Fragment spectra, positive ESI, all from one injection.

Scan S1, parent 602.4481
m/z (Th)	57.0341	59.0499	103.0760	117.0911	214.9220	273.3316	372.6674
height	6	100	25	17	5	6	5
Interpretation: Likely formula C29H60O11 ([M+NH4]+, ion C29H64NO11+). Elutes at 3.8 min.
Chance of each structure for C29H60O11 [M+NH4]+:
CC(O)COC(C)COC(C)COC(C)COC(C)COC(C)COC(C)COC(C)COC(C)COCCO (in silico) (0.13)
CC(CO)OCC(C)OCC(C)OCC(C)OCC(C)OCC(C)OCC(C)OCC(C)OCC(C)OCCO (in silico) (0.09)
CCOCC(O)COC(C)COC(C)COC(C)COC(C)COC(C)COC(C)COC(C)COC(C)CO (0.04)
something else (0.74)
Peaks:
117.0911 C6H13O2+
103.0760 C5H11O2+
59.0499 C3H7O+
57.0341 C3H5O+

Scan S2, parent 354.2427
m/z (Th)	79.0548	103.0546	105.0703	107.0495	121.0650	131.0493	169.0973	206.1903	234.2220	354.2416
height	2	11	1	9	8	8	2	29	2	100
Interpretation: Composition C23H32NO2+; not identified further. Elutes at 3.9 min.
Peaks:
354.2416 C23H32NO2+ precursor
234.2220 C16H28N+
206.1903 C14H24N+
131.0493 C9H7O+
121.0650 C8H9O+
107.0495 C7H7O+
105.0703 C8H9+
103.0546 C8H7+
79.0548 C6H7+

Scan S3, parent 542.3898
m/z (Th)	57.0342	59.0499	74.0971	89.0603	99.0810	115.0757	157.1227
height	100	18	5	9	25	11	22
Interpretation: Likely formula C26H52O10 ([M+NH4]+, ion C26H56NO10+). Elutes at 3.9 min.
Chance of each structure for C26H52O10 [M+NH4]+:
C=CCOCC(C)OCC(C)OCC(C)OCC(C)OCC(C)OCCOCCOCCOCCO (in silico) (0.16)
C=CCOC(C)COC(C)COC(C)COC(C)COC(C)COCCOCCOCCOCCO (in silico) (0.03)
something else (0.81)
Peaks:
157.1227 C9H17O2+
115.0757 C6H11O2+
99.0810 C6H11O+
89.0603 C4H9O2+
59.0499 C3H7O+
57.0342 C3H5O+

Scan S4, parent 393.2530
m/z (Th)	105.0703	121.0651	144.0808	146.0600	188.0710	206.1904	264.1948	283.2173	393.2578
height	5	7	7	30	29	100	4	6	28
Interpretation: Composition C25H33N2O2+; not identified further. Elutes at 3.9 min.
Peaks:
393.2578 C25H33N2O2+ precursor
283.2173 C19H27N2+
206.1904 C14H24N+
188.0710 C11H10NO2+
146.0600 C9H8NO+
144.0808 C10H10N+
121.0651 C8H9O+
105.0703 C8H9+

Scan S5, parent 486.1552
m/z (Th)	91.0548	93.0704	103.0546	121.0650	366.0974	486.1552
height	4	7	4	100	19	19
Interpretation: Likely formula C28H23NO7 ([M+H]+, ion C28H24NO7+). Elutes at 3.9 min.
Chance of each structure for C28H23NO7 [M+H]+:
COc1cc(-c2c3c(cc4cc(OC)c(O)cc24)C(=O)N(CCc2ccc(O)cc2)C3=O)ccc1O (0.43)
something else (0.57)
Peaks:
486.1552 C28H24NO7+ precursor
366.0974 C20H16NO6+
121.0650 C8H9O+
103.0546 C8H7+
93.0704 C7H9+
91.0548 C7H7+

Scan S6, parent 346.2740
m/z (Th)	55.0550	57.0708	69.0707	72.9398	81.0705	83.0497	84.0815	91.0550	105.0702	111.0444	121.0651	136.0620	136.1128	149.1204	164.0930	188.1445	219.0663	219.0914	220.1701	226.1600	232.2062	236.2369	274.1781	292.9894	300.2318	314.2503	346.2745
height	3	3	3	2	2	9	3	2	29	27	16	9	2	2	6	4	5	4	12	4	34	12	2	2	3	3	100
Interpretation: Composition C22H36NO2+; not identified further. Elutes at 3.9 min.
Peaks:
346.2745 C22H36NO2+ precursor
232.2062 C16H26N+
220.1701 C14H22NO+
188.1445 C13H18N+
136.1128 C9H14N+
121.0651 C8H9O+
111.0444 C6H7O2+
105.0702 C8H9+
91.0550 C7H7+
84.0815 C5H10N+
83.0497 C5H7O+
81.0705 C6H9+
69.0707 C5H9+
57.0708 C4H9+
55.0550 C4H7+

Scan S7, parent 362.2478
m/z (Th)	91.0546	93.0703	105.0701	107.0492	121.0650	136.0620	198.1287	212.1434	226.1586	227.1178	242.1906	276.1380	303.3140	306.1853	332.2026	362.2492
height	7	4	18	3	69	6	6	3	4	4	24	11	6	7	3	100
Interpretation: Composition C25H32NO+; not identified further. Elutes at 3.9 min.
Peaks:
362.2492 C25H32NO+ precursor
332.2026 C23H26NO+ (loss of C2H6)
306.1853 C21H24NO+ (loss of C4H8)
242.1906 C17H24N+
212.1434 C15H18N+
198.1287 C14H16N+
121.0650 C8H9O+
107.0492 C7H7O+
105.0701 C8H9+
93.0703 C7H9+
91.0546 C7H7+

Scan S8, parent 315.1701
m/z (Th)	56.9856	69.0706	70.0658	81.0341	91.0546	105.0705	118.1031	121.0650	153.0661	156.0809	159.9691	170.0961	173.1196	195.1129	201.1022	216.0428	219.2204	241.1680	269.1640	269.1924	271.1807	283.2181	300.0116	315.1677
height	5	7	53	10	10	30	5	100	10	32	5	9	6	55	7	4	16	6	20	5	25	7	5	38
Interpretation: Composition C18H23N2O3+; not identified further. Elutes at 4.0 min.
Peaks:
315.1677 C18H23N2O3+ precursor
271.1807 C17H23N2O+ (loss of CO2)
201.1022 C12H13N2O+
195.1129 C10H15N2O2+
170.0961 C12H12N+
156.0809 C11H10N+
153.0661 C7H9N2O2+
121.0650 C8H9O+
105.0705 C8H9+
91.0546 C7H7+
81.0341 C5H5O+
70.0658 C4H8N+
69.0706 C5H9+

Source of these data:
Sample origin: Staphylococcus
MS platform: Q Exactive HF
Preparation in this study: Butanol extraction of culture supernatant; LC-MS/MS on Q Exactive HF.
Medium: BHI
Dataset: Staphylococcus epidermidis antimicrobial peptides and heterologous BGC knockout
Keywords: Antimicrobial Peptides, Non-targeted Metabolomics
